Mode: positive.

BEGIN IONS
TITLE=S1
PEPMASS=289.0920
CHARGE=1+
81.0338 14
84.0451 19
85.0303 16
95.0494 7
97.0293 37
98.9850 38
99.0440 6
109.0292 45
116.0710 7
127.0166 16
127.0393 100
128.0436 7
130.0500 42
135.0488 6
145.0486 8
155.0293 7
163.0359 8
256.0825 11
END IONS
The ion is C12H17O8+. Estimated probability 0.99. It comes off at 20 s.
Fragment ions: 81.0338: C5H5O+; 95.0494: C6H7O+; 97.0293: C5H5O2+; 99.0440: C5H7O2+; 109.0292: C6H5O2+; 127.0393: C6H7O3+; 145.0486: C6H9O4+

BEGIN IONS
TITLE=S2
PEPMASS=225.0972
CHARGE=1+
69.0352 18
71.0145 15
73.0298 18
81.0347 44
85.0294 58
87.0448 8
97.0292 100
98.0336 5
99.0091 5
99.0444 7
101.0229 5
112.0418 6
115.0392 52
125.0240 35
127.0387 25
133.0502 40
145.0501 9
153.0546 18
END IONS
Likely formula C8H16O7 ([M+H]+, ion C8H17O7+). Estimated probability 0.99. It comes off at 22 s.
Fragment ions: 73.0298: C3H5O2+; 81.0347: C5H5O+; 85.0294: C4H5O2+; 87.0448: C4H7O2+; 97.0292: C5H5O2+; 99.0091: C4H3O3+; 99.0444: C5H7O2+; 101.0229: C4H5O3+; 115.0392: C5H7O3+; 125.0240: C6H5O3+; 127.0387: C6H7O3+ (loss of C2H10O4); 133.0502: C5H9O4+ (loss of C3H8O3); 145.0501: C6H9O4+ (loss of C2H8O3); 153.0546: C8H9O3+ (loss of H8O4)
Structure candidates for C8H16O7 [M+H]+, most likely first: ethyl (2R,3S,4R,5R)-2,3,4,5,6-pentahydroxyhexanoate, CCOC(=O)C(O)C(O)C(O)C(O)CO (in silico) 0.14; 3-ethylperoxy-2,4,5,6-tetrahydroxyhexanal, CCOOC(C(O)C=O)C(O)C(O)CO 0.03; CCOCC(O)C(O)C(O)C(O)C(=O)O (in silico) 0.03; none of these 0.80

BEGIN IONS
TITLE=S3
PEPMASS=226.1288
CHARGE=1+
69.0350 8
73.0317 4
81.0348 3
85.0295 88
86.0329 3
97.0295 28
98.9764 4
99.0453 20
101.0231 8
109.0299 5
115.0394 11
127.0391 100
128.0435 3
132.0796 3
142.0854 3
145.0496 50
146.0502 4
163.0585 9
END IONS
Likely formula C8H16O6 ([M+NH4]+, ion C8H20NO6+). Estimated probability 0.99. It comes off at 27 s.
Fragment ions: 69.0350: C4H5O+; 85.0295: C4H5O2+; 97.0295: C5H5O2+; 99.0453: C5H7O2+; 101.0231: C4H5O3+; 109.0299: C6H5O2+; 115.0394: C5H7O3+; 127.0391: C6H7O3+ (loss of C2H13NO3); 145.0496: C6H9O4+ (loss of C2H11NO2)
Structure candidates for C8H16O6 [M+NH4]+, most likely first: Eleutheroside C, CCOC1OC(CO)C(O)C(O)C1O 0.45; Ethyl beta-d-galactofuranoside, CCOC1OC(C(O)CO)C(O)C1O 0.13; none of these 0.42

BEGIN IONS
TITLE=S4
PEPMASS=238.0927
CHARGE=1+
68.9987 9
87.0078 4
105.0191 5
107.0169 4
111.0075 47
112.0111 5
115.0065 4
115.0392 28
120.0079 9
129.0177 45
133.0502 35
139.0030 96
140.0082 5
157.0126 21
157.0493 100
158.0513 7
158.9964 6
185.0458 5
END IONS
Likely formula C8H12O7 ([M+NH4]+, ion C8H16NO7+). Estimated probability 0.99. It comes off at 50 s.
Fragment ions: 105.0191: C3H5O4+; 111.0075: C5H3O3+; 115.0392: C5H7O3+; 129.0177: C5H5O4+; 133.0502: C5H9O4+; 157.0126: C6H5O5+ (loss of C2H11NO2); 157.0493: C7H9O4+ (loss of CH7NO3); 185.0458: C8H9O5+ (loss of 2 H2O + NH3)
Structure candidates for C8H12O7 [M+NH4]+, most likely first: 2-(2-ethoxy-2-oxoethyl)-2-hydroxybutanedioic acid, CCOC(=O)CC(O)(CC(=O)O)C(=O)O 0.24; 3-ethoxycarbonyl-3-hydroxypentanedioic acid, CCOC(=O)C(O)(CC(=O)O)CC(=O)O 0.06; none of these 0.70

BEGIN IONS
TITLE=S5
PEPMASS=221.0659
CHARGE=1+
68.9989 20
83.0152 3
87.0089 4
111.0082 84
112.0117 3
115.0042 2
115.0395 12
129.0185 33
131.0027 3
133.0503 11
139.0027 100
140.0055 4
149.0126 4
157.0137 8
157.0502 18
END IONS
Likely formula C8H12O7 ([M+H]+, ion C8H13O7+). Estimated probability 1.00. It comes off at 53 s.
Fragment ions: 87.0089: C3H3O3+; 111.0082: C5H3O3+; 115.0395: C5H7O3+; 129.0185: C5H5O4+ (loss of C3H8O3); 133.0503: C5H9O4+ (loss of C3H4O3); 157.0137: C6H5O5+ (loss of C2H8O2); 157.0502: C7H9O4+ (loss of CH2O2 + H2O)
Structure candidates for C8H12O7 [M+H]+, most likely first: 2-(2-ethoxy-2-oxoethyl)-2-hydroxybutanedioic acid, CCOC(=O)CC(O)(CC(=O)O)C(=O)O 0.40; Citronensauredimethylester, COC(=O)CC(O)(CC(=O)OC)C(=O)O 0.04; 3-ethoxycarbonyl-3-hydroxypentanedioic acid, CCOC(=O)C(O)(CC(=O)O)CC(=O)O 0.03; none of these 0.53

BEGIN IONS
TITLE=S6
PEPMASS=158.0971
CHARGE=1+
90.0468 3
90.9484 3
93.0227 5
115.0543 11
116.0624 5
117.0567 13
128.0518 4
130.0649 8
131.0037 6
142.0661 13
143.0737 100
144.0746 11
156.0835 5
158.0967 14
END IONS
The ion is C11H12N+. Possibly formed in the source. Estimated probability 1.00. It comes off at 104 s.
Fragment ions: 115.0543: C9H7+ (loss of C2H5N); 130.0649: C9H8N+ (loss of C2H4); 142.0661: C10H8N+ (loss of CH4); 158.0967: C11H12N+ (precursor)

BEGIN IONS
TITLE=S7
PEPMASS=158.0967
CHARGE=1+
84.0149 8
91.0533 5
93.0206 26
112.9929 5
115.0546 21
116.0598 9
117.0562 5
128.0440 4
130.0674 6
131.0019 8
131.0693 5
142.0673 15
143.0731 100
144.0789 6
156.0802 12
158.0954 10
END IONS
The ion is C11H12N+. Possibly formed in the source. Estimated probability 1.00. It comes off at 159 s.
Fragment ions: 91.0533: C7H7+ (loss of C4H5N); 115.0546: C9H7+ (loss of C2H5N); 158.0954: C11H12N+ (precursor)

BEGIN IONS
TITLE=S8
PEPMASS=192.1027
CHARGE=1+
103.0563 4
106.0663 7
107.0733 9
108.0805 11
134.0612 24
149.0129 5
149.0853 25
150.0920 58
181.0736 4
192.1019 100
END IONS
The ion is C11H14NO2+. Estimated probability 1.00. It comes off at 162 s.
Fragment ions: 106.0663: C7H8N+ (loss of C4H6O2); 108.0805: C7H10N+ (loss of C4H4O2); 134.0612: C8H8NO+ (loss of C3H6O); 150.0920: C9H12NO+ (loss of C2H2O); 192.1019: C11H14NO2+ (precursor)

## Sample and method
Source given for the study: food fermentation metagenome
Mass spectrometer: maXis
Preparation in this study: Ethanol extraction of fermented liquids; C18 reversed-phase UHPLC, Bruker maXis Impact, positive polarity LC-MS/MS.
Sample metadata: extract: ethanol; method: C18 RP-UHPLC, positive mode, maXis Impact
Study: GFOP - Food - Plate3 fermentedLQ
MassIVE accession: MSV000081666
